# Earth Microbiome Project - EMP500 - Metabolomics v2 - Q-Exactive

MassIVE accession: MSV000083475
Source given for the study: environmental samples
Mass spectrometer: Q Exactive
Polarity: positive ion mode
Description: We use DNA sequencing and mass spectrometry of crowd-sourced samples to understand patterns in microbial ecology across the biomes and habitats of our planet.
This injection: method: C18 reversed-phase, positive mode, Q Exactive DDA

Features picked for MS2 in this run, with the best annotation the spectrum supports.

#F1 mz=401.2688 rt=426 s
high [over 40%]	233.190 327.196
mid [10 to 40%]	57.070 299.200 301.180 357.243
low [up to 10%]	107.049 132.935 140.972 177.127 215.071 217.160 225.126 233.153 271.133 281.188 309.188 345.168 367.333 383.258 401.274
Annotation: Composition C25H37O4+; not identified further. (p = 0.99).
Annotated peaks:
401.274: C25H37O4+ precursor
383.258: C25H35O3+ (loss of H2O)
357.243: C23H33O3+ (loss of C2H4O)
327.196: C21H27O3+ (loss of C4H10O)
301.180: C19H25O3+
299.200: C20H27O2+
271.133: C17H19O3+
233.190: C16H25O+
57.070: C4H9+

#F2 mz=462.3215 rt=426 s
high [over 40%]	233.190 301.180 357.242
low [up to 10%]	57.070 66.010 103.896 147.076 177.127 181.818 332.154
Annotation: Best ion formula, uncertain: C27H44NO5+. (p = 0.61).
Annotated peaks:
357.242: C23H33O3+
301.180: C19H25O3+
233.190: C16H25O+
177.127: C12H17O+

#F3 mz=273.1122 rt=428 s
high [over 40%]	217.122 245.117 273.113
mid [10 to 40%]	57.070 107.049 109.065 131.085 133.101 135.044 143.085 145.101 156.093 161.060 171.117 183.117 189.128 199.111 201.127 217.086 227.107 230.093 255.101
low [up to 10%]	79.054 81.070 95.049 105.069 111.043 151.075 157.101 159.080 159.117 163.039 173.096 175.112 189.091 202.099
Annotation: Composition C16H17O4+; not identified further. (p = 1.00).
Annotated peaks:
273.113: C16H17O4+ precursor
255.101: C16H15O3+ (loss of H2O)
245.117: C15H17O3+ (loss of CO)
230.093: C14H14O3+•
227.107: C15H15O2+ (loss of CH2O2)
217.122: C14H17O2+ (loss of C2O2)
217.086: C13H13O3+ (loss of C3H4O)
201.127: C14H17O+ (loss of C2O3)
199.111: C14H15O+ (loss of C2H2O3)
189.128: C13H17O+ (loss of C3O3)
189.091: C12H13O2+ (loss of C4H4O2)
183.117: C14H15+ (loss of C2H2O4)
175.112: C12H15O+ (loss of C4H2O3)
173.096: C12H13O+
171.117: C13H15+
163.039: C9H7O3+
161.060: C10H9O2+
159.117: C12H15+
159.080: C11H11O+
157.101: C12H13+
156.093: C12H12+•
151.075: C9H11O2+
145.101: C11H13+
143.085: C11H11+
135.044: C8H7O2+
133.101: C10H13+
131.085: C10H11+
109.065: C7H9O+
107.049: C7H7O+
105.069: C8H9+
95.049: C6H7O+
81.070: C6H9+
79.054: C6H7+
57.070: C4H9+

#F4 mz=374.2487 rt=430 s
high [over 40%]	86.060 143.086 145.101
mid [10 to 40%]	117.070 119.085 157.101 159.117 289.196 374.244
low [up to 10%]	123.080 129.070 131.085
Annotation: Composition C26H32NO+; not identified further. (p = 0.96).
Annotated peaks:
374.244: C26H32NO+ precursor
289.196: C22H25+ (loss of C4H7NO)
159.117: C12H15+
157.101: C12H13+
145.101: C11H13+
143.086: C11H11+
131.085: C10H11+
129.070: C10H9+
123.080: C8H11O+
119.085: C9H11+
117.070: C9H9+
86.060: C4H8NO+

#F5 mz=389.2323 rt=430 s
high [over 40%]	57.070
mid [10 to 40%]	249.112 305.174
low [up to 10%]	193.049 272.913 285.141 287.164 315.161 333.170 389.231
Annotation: Best ion formula, uncertain: C23H33O5+. (p = 0.80).
Annotated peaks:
389.231: C23H33O5+ precursor
333.170: C19H25O5+ (loss of C4H8)
305.174: C18H25O4+ (loss of C5H8O)
287.164: C18H23O3+
249.112: C14H17O4+
57.070: C4H9+

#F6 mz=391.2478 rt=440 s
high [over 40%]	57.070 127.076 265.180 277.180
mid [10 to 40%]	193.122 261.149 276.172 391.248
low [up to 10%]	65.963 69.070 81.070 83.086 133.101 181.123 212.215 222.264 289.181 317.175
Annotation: Composition C23H35O5+; not identified further. (p = 0.94).
Annotated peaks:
391.248: C23H35O5+ precursor
317.175: C19H25O4+ (loss of C4H10O)
277.180: C17H25O3+
276.172: C17H24O3+•
265.180: C16H25O3+
261.149: C16H21O3+
193.122: C12H17O2+
181.123: C11H17O2+
127.076: C7H11O2+
83.086: C6H11+
81.070: C6H9+
69.070: C5H9+
57.070: C4H9+

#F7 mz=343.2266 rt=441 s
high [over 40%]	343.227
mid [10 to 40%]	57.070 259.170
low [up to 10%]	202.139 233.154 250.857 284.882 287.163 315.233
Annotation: Composition C22H31O3+; not identified further. (p = 0.99).
Annotated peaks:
343.227: C22H31O3+ precursor
315.233: C21H31O2+ (loss of CO)
287.163: C18H23O3+ (loss of C4H8)
259.170: C17H23O2+ (loss of C5H8O)
233.154: C15H21O2+
57.070: C4H9+

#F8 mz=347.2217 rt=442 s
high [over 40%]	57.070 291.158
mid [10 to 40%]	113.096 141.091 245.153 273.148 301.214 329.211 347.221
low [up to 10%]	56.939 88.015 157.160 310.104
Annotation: Composition C21H31O4+; not identified further. (p = 0.99).
Annotated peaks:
347.221: C21H31O4+ precursor
329.211: C21H29O3+ (loss of H2O)
291.158: C17H23O4+ (loss of C4H8)
273.148: C17H21O3+ (loss of C4H10O)
245.153: C16H21O2+
157.160: C10H21O+
141.091: C8H13O2+
113.096: C7H13O+
57.070: C4H9+

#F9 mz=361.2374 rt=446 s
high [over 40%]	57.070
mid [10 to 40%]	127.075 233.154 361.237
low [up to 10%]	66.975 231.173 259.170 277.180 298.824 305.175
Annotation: Ion C22H33O4+, likely [M+H]+ of C22H32O4; structure open. (p = 0.97).
Annotated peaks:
361.237: C22H33O4+ precursor
305.175: C18H25O4+ (loss of C4H8)
277.180: C17H25O3+ (loss of C5H8O)
259.170: C17H23O2+
233.154: C15H21O2+
127.075: C7H11O2+
57.070: C4H9+

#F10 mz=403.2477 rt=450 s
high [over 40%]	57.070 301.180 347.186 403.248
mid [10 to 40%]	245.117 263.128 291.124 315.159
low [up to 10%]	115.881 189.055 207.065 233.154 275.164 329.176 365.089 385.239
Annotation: Ion C24H35O5+, likely [M+H]+ of C24H34O5; structure open. (p = 0.86).
Annotated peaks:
403.248: C24H35O5+ precursor
347.186: C20H27O5+ (loss of C4H8)
329.176: C20H25O4+ (loss of C4H10O)
315.159: C19H23O4+ (loss of C5H12O)
301.180: C19H25O3+
291.124: C16H19O5+
275.164: C17H23O3+
263.128: C15H19O4+
245.117: C15H17O3+
233.154: C15H21O2+
207.065: C11H11O4+
189.055: C11H9O3+
57.070: C4H9+

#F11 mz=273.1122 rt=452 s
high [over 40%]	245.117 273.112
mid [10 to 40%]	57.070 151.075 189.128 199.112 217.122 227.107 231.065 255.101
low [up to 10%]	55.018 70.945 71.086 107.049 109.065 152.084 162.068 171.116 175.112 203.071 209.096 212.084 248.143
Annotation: Composition C16H17O4+; not identified further. (p = 1.00).
Annotated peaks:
273.112: C16H17O4+ precursor
255.101: C16H15O3+ (loss of H2O)
245.117: C15H17O3+ (loss of CO)
231.065: C13H11O4+ (loss of C3H6)
227.107: C15H15O2+ (loss of CH2O2)
217.122: C14H17O2+ (loss of C2O2)
212.084: C14H12O2+•
209.096: C15H13O+ (loss of CH2O2 + H2O)
203.071: C12H11O3+ (loss of C4H6O)
199.112: C14H15O+ (loss of C2H2O3)
189.128: C13H17O+ (loss of C3O3)
175.112: C12H15O+ (loss of C4H2O3)
171.116: C13H15+
162.068: C10H10O2+•
152.084: C9H12O2+•
151.075: C9H11O2+
109.065: C7H9O+
107.049: C7H7O+
71.086: C5H11+
57.070: C4H9+
55.018: C3H3O+

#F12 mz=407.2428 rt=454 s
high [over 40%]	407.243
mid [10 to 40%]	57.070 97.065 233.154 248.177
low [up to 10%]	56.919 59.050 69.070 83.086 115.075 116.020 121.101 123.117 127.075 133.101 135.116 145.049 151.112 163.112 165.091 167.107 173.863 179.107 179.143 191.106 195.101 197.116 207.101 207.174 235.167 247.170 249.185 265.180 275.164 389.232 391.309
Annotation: Composition C23H35O6+; not identified further. (p = 0.99).
Annotated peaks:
407.243: C23H35O6+ precursor
389.232: C23H33O5+ (loss of H2O)
275.164: C17H23O3+
265.180: C16H25O3+
249.185: C16H25O2+
248.177: C16H24O2+•
247.170: C16H23O2+
233.154: C15H21O2+
207.174: C14H23O+
207.101: C12H15O3+
197.116: C11H17O3+
195.101: C11H15O3+
191.106: C12H15O2+
179.143: C12H19O+
179.107: C11H15O2+
167.107: C10H15O2+
165.091: C10H13O2+
163.112: C11H15O+
151.112: C10H15O+
145.049: C6H9O4+
135.116: C10H15+
133.101: C10H13+
127.075: C7H11O2+
123.117: C9H15+
121.101: C9H13+
115.075: C6H11O2+
97.065: C6H9O+
83.086: C6H11+
69.070: C5H9+
59.050: C3H7O+
57.070: C4H9+

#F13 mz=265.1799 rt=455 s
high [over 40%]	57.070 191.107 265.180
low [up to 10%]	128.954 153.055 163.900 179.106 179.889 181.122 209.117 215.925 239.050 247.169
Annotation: Composition C16H25O3+; not identified further. (p = 0.99).
Annotated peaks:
265.180: C16H25O3+ precursor
247.169: C16H23O2+ (loss of H2O)
209.117: C12H17O3+ (loss of C4H8)
191.107: C12H15O2+ (loss of C4H10O)
181.122: C11H17O2+ (loss of C5H8O)
179.106: C11H15O2+ (loss of C5H10O)
153.055: C8H9O3+
57.070: C4H9+

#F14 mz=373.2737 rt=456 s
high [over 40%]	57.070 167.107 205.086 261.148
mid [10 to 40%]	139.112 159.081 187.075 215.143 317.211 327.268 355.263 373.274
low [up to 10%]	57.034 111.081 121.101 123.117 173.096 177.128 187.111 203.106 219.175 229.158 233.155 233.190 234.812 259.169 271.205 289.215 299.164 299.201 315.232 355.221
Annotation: Composition C24H37O3+; not identified further. (p = 0.99).
Annotated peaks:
373.274: C24H37O3+ precursor
355.263: C24H35O2+ (loss of H2O)
327.268: C23H35O+ (loss of CH2O2)
317.211: C20H29O3+ (loss of C4H8)
299.201: C20H27O2+ (loss of C4H10O)
271.205: C19H27O+
261.148: C16H21O3+
215.143: C15H19O+
205.086: C12H13O3+
187.075: C12H11O2+
167.107: C10H15O2+
159.081: C11H11O+
139.112: C9H15O+
121.101: C9H13+
57.070: C4H9+

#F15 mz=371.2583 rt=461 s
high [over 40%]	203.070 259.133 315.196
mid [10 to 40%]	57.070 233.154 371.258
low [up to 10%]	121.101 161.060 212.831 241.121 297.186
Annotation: Composition C24H35O3+; not identified further. (p = 0.99).
Annotated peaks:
371.258: C24H35O3+ precursor
315.196: C20H27O3+ (loss of C4H8)
297.186: C20H25O2+ (loss of C4H10O)
259.133: C16H19O3+
233.154: C15H21O2+
203.070: C12H11O3+
161.060: C10H9O2+
121.101: C9H13+
57.070: C4H9+

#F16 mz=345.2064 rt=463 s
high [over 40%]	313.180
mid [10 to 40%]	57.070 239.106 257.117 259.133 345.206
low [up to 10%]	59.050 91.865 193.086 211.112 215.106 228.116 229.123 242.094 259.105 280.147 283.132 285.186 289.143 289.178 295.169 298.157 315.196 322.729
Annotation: Composition C21H29O4+; not identified further. (p = 0.99).
Annotated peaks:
345.206: C21H29O4+ precursor
315.196: C20H27O3+ (loss of CH2O)
313.180: C20H25O3+ (loss of CH4O)
295.169: C20H23O2+ (loss of CH6O2)
289.143: C17H21O4+ (loss of C4H8)
259.133: C16H19O3+ (loss of C5H10O)
257.117: C16H17O3+ (loss of C5H12O)
229.123: C15H17O2+
211.112: C15H15O+
193.086: C11H13O3+
59.050: C3H7O+
57.070: C4H9+

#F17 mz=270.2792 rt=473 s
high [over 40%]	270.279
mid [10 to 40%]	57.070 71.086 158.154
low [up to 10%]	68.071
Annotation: Ion C17H36NO+, likely [M+H]+ of C17H35NO; structure open. (p = 0.97).
Annotated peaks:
270.279: C17H36NO+ precursor
158.154: C9H20NO+
71.086: C5H11+
57.070: C4H9+
Structure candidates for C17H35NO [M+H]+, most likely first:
N,N-bis(2-ethylhexyl)formamide, CCCCC(CC)CN(C=O)CC(CC)CCCC (0.28)
N,N-dioctylformamide, CCCCCCCCN(C=O)CCCCCCCC (0.06)
N-octylnonanamide, CCCCCCCCNC(=O)CCCCCCCC (0.04)
not listed (0.62)

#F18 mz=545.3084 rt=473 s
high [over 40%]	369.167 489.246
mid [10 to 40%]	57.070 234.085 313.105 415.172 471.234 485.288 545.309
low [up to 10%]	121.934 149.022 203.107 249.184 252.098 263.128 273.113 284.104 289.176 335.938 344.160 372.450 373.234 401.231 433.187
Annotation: Ion C29H46NaO8+, likely [M+Na]+ of C29H46O8; structure open. (p = 0.97).
Annotated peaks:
545.309: C29H46NaO8+ precursor
489.246: C25H38NaO8+ (loss of C4H8)
485.288: C27H42NaO6+ (loss of C2H4O2)
471.234: C25H36NaO7+ (loss of C4H10O)
415.172: C21H28NaO7+
373.234: C21H34NaO4+
369.167: C20H26NaO5+
313.105: C16H18NaO5+
273.113: C16H17O4+
263.128: C15H19O4+
249.184: C16H25O2+
203.107: C13H15O2+
149.022: C6H6NaO3+
57.070: C4H9+
